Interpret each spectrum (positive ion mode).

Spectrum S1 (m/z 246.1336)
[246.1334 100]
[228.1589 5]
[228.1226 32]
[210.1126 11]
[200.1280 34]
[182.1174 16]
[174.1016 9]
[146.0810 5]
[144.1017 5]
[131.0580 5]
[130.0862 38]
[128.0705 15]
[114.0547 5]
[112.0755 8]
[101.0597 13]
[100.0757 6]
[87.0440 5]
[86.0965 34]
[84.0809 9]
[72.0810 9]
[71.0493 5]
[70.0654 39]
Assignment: C11H20NO5+; most likely C11H19NO5 as [M+H]+. No structure assigned. Likely class: Carboxylic acids and derivatives. Estimated probability 0.88. Eluted at 21 s.

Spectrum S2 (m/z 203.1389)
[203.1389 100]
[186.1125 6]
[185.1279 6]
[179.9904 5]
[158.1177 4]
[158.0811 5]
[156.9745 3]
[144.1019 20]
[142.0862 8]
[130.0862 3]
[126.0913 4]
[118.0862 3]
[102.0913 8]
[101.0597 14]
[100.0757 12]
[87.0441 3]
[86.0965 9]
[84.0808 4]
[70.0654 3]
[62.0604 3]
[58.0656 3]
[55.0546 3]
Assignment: Composition C9H19N2O3+; not identified further. Estimated probability 0.99. Eluted at 22 s.

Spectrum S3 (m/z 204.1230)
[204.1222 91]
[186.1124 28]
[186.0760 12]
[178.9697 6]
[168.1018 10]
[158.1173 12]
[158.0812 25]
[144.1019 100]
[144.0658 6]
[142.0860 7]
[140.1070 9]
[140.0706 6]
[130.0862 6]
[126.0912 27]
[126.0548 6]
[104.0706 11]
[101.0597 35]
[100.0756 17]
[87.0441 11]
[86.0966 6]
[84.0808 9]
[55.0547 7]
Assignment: Composition C9H18NO4+; not identified further. Estimated probability 1.00. Eluted at 21 s.

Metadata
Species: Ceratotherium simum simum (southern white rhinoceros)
Mass spectrometer: Q Exactive
Study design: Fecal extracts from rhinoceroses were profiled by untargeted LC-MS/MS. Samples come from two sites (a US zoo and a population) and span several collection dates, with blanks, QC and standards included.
Run details: health: healthy; sex: female; setting: zoo; method: C18 reverse phase, positive ESI, Q Exactive; extract: methanol-water (1:1); material: feces; latitude and longitude as deposited: 32.88 N, 117.23 W
Title: SD Zoo - Rhino fecal samples 2019
MassIVE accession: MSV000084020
